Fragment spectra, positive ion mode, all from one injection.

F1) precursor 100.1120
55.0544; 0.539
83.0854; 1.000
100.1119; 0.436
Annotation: Composition C6H14N+; not identified further. Likely class: Organonitrogen compounds. Estimated probability 1.00. Eluted at 8.6 min.
Fragment ions: 55.0544 = C4H7+ loss of C2H7N | 83.0854 = C6H11+ loss of NH3 | 100.1119 = C6H14N+ precursor

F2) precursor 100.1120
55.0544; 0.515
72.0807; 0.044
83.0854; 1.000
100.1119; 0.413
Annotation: Composition C6H14N+; not identified further. Likely class: Organonitrogen compounds. Estimated probability 1.00. Eluted at 8.9 min.
Fragment ions: 55.0544 = C4H7+ loss of C2H7N | 72.0807 = C4H10N+ loss of C2H4 | 83.0854 = C6H11+ loss of NH3 | 100.1119 = C6H14N+ precursor

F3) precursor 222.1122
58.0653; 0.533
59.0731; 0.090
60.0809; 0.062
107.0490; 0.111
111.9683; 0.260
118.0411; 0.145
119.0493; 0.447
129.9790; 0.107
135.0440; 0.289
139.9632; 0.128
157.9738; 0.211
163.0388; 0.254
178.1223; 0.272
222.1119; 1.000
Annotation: Composition C12H16NO3+; not identified further. Estimated probability 1.00. Eluted at 8.5 min.
Fragment ions: 58.0653 = C3H8N+ | 60.0809 = C3H10N+ | 107.0490 = C7H7O+ | 118.0411 = C8H6O+• | 119.0493 = C8H7O+ | 135.0440 = C8H7O2+ loss of C4H9NO | 163.0388 = C9H7O3+ loss of C3H9N | 178.1223 = C11H16NO+ loss of CO2 | 222.1119 = C12H16NO3+ precursor

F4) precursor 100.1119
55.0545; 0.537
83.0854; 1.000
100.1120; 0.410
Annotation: Composition C6H14N+; not identified further. Likely class: Organonitrogen compounds. Estimated probability 1.00. Eluted at 8.8 min.
Fragment ions: 55.0545 = C4H7+ loss of C2H7N | 83.0854 = C6H11+ loss of NH3 | 100.1120 = C6H14N+ precursor

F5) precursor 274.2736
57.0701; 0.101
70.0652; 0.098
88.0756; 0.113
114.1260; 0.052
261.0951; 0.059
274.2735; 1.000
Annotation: Ion C16H36NO2+, likely [M+H]+ of C16H35NO2; structure open. Estimated probability 0.96. Eluted at 8.9 min.
Fragment ions: 57.0701 = C4H9+ | 70.0652 = C4H8N+ | 88.0756 = C4H10NO+ | 274.2735 = C16H36NO2+ precursor
Structure candidates, most likely first: Lauryldiethanolamine, CCCCCCCCCCCCN(CCO)CCO as [M+H]+ 0.44 | Palmitic acid, CCCCCCCCCCCCCCCC(=O)O as [M+NH4]+ 0.10 | something else 0.46

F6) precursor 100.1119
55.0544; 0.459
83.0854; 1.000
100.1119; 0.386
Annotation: Composition C6H14N+; not identified further. Likely class: Organonitrogen compounds. Estimated probability 1.00. Eluted at 8.7 min.
Fragment ions: 55.0544 = C4H7+ loss of C2H7N | 83.0854 = C6H11+ loss of NH3 | 100.1119 = C6H14N+ precursor

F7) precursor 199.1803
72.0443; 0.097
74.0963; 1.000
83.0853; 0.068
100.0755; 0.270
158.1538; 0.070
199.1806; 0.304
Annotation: Ion C11H23N2O+, likely [M+H]+ of C11H22N2O; structure open. Likely class: Organic carbonic acids and derivatives. Estimated probability 0.96. Eluted at 8.9 min.
Fragment ions: 72.0443 = C3H6NO+ | 74.0963 = C4H12N+ | 83.0853 = C6H11+ | 100.0755 = C5H10NO+ loss of C6H13N | 158.1538 = C9H20NO+ loss of C2H3N | 199.1806 = C11H23N2O+ precursor
Structure candidates for C11H22N2O [M+H]+, most likely first: 3-cyclohexyl-1,1-diethylurea, CCN(CC)C(=O)NC1CCCCC1 0.20 | something else 0.80

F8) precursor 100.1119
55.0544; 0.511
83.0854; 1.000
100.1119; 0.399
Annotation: Composition C6H14N+; not identified further. Likely class: Organonitrogen compounds. Estimated probability 1.00. Eluted at 8.8 min.
Fragment ions: 55.0544 = C4H7+ loss of C2H7N | 83.0854 = C6H11+ loss of NH3 | 100.1119 = C6H14N+ precursor

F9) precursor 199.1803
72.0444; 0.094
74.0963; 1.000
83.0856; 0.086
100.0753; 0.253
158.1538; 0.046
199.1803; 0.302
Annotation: Ion C11H23N2O+, likely [M+H]+ of C11H22N2O; structure open. Likely class: Organic carbonic acids and derivatives. Estimated probability 0.96. Eluted at 8.7 min.
Fragment ions: 72.0444 = C3H6NO+ | 74.0963 = C4H12N+ | 83.0856 = C6H11+ | 100.0753 = C5H10NO+ loss of C6H13N | 158.1538 = C9H20NO+ loss of C2H3N | 199.1803 = C11H23N2O+ precursor
Structure candidates for C11H22N2O [M+H]+, most likely first: 3-cyclohexyl-1,1-diethylurea, CCN(CC)C(=O)NC1CCCCC1 0.20 | something else 0.80

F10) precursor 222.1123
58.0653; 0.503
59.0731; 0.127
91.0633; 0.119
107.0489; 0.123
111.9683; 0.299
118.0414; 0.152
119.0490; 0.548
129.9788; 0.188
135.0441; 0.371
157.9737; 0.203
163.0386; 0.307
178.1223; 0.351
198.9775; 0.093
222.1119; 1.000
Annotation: Composition C12H16NO3+; not identified further. Estimated probability 1.00. Eluted at 8.7 min.
Fragment ions: 58.0653 = C3H8N+ | 107.0489 = C7H7O+ | 118.0414 = C8H6O+• | 119.0490 = C8H7O+ | 135.0441 = C8H7O2+ loss of C4H9NO | 163.0386 = C9H7O3+ loss of C3H9N | 178.1223 = C11H16NO+ loss of CO2 | 222.1119 = C12H16NO3+ precursor

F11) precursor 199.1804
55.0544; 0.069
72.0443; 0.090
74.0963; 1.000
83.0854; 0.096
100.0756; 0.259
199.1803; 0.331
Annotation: Ion C11H23N2O+, likely [M+H]+ of C11H22N2O; structure open. Likely class: Organic carbonic acids and derivatives. Estimated probability 0.96. Eluted at 8.6 min.
Fragment ions: 55.0544 = C4H7+ | 72.0443 = C3H6NO+ | 74.0963 = C4H12N+ | 83.0854 = C6H11+ | 100.0756 = C5H10NO+ loss of C6H13N | 199.1803 = C11H23N2O+ precursor
Structure candidates for C11H22N2O [M+H]+, most likely first: 3-cyclohexyl-1,1-diethylurea, CCN(CC)C(=O)NC1CCCCC1 0.20 | something else 0.80

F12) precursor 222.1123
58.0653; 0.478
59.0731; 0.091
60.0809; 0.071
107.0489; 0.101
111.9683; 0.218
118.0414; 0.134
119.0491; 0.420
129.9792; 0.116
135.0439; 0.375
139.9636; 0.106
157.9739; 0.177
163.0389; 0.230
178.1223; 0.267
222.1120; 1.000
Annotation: Composition C12H16NO3+; not identified further. Estimated probability 1.00. Eluted at 8.6 min.
Fragment ions: 58.0653 = C3H8N+ | 60.0809 = C3H10N+ | 107.0489 = C7H7O+ | 118.0414 = C8H6O+• | 119.0491 = C8H7O+ | 135.0439 = C8H7O2+ loss of C4H9NO | 163.0389 = C9H7O3+ loss of C3H9N | 178.1223 = C11H16NO+ loss of CO2 | 222.1120 = C12H16NO3+ precursor

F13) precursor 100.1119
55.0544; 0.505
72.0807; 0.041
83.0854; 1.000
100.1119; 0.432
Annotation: Composition C6H14N+; not identified further. Likely class: Organonitrogen compounds. Estimated probability 1.00. Eluted at 9.0 min.
Fragment ions: 55.0544 = C4H7+ loss of C2H7N | 72.0807 = C4H10N+ loss of C2H4 | 83.0854 = C6H11+ loss of NH3 | 100.1119 = C6H14N+ precursor

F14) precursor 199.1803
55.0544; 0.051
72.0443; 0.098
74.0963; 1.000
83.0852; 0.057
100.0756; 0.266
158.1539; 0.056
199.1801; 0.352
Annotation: Ion C11H23N2O+, likely [M+H]+ of C11H22N2O; structure open. Likely class: Organic carbonic acids and derivatives. Estimated probability 0.96. Eluted at 9.0 min.
Fragment ions: 55.0544 = C4H7+ | 72.0443 = C3H6NO+ | 74.0963 = C4H12N+ | 83.0852 = C6H11+ | 100.0756 = C5H10NO+ loss of C6H13N | 158.1539 = C9H20NO+ loss of C2H3N | 199.1801 = C11H23N2O+ precursor
Structure candidates for C11H22N2O [M+H]+, most likely first: 3-cyclohexyl-1,1-diethylurea, CCN(CC)C(=O)NC1CCCCC1 0.20 | something else 0.80

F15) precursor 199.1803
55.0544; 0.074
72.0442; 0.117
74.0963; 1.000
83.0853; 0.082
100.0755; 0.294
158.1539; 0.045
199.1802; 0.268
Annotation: Ion C11H23N2O+, likely [M+H]+ of C11H22N2O; structure open. Estimated probability 0.95. Eluted at 8.8 min.
Fragment ions: 55.0544 = C4H7+ | 72.0442 = C3H6NO+ | 74.0963 = C4H12N+ | 83.0853 = C6H11+ | 100.0755 = C5H10NO+ loss of C6H13N | 158.1539 = C9H20NO+ loss of C2H3N | 199.1802 = C11H23N2O+ precursor
Structure candidates for C11H22N2O [M+H]+, most likely first: 3-cyclohexyl-1,1-diethylurea, CCN(CC)C(=O)NC1CCCCC1 0.20 | something else 0.80

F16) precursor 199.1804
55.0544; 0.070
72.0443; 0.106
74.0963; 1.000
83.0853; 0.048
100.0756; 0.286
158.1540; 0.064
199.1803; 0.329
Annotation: Ion C11H23N2O+, likely [M+H]+ of C11H22N2O; structure open. Likely class: Organic carbonic acids and derivatives. Estimated probability 0.96. Eluted at 8.8 min.
Fragment ions: 55.0544 = C4H7+ | 72.0443 = C3H6NO+ | 74.0963 = C4H12N+ | 83.0853 = C6H11+ | 100.0756 = C5H10NO+ loss of C6H13N | 158.1540 = C9H20NO+ loss of C2H3N | 199.1803 = C11H23N2O+ precursor
Structure candidates for C11H22N2O [M+H]+, most likely first: 3-cyclohexyl-1,1-diethylurea, CCN(CC)C(=O)NC1CCCCC1 0.20 | something else 0.80

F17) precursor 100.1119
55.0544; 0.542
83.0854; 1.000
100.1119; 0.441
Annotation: Composition C6H14N+; not identified further. Likely class: Organonitrogen compounds. Estimated probability 1.00. Eluted at 8.5 min.
Fragment ions: 55.0544 = C4H7+ loss of C2H7N | 83.0854 = C6H11+ loss of NH3 | 100.1119 = C6H14N+ precursor

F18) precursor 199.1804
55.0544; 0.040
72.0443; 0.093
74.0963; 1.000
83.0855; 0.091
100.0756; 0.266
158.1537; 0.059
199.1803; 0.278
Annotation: Ion C11H23N2O+, likely [M+H]+ of C11H22N2O; structure open. Likely class: Organic carbonic acids and derivatives. Estimated probability 0.95. Eluted at 8.6 min.
Fragment ions: 55.0544 = C4H7+ | 72.0443 = C3H6NO+ | 74.0963 = C4H12N+ | 83.0855 = C6H11+ | 100.0756 = C5H10NO+ loss of C6H13N | 158.1537 = C9H20NO+ loss of C2H3N | 199.1803 = C11H23N2O+ precursor
Structure candidates for C11H22N2O [M+H]+, most likely first: 3-cyclohexyl-1,1-diethylurea, CCN(CC)C(=O)NC1CCCCC1 0.20 | something else 0.80

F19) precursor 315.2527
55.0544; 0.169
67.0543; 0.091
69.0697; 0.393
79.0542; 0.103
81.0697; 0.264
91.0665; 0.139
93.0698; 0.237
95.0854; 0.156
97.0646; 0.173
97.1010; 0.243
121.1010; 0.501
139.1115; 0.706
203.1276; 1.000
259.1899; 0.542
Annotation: Putatively Dibutyl sebacate (C18H34O4, [M+H]+): CCCCOC(=O)CCCCCCCCC(=O)OCCCC. Eluted at 8.6 min.
Fragment ions: 55.0544 = C4H7+ | 67.0543 = C5H7+ | 69.0697 = C5H9+ | 79.0542 = C6H7+ | 81.0697 = C6H9+ | 93.0698 = C7H9+ | 95.0854 = C7H11+ | 97.0646 = C6H9O+ | 97.1010 = C7H13+ | 121.1010 = C9H13+ | 139.1115 = C9H15O+ | 203.1276 = C10H19O4+ | 259.1899 = C14H27O4+ (*OC(=O)CCCCCCCCC(=O)OCCCC)

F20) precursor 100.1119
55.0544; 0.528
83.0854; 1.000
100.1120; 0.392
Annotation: Composition C6H14N+; not identified further. Estimated probability 1.00. Eluted at 8.6 min.
Fragment ions: 55.0544 = C4H7+ loss of C2H7N | 83.0854 = C6H11+ loss of NH3 | 100.1120 = C6H14N+ precursor

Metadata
Organism or sample type: Mus musculus
Instrument: Q Exactive
Extract: 70% methanol
Genotype: heterozygous Baat knockout
Material: feces
Project: BAAT knockout mouse metabolome
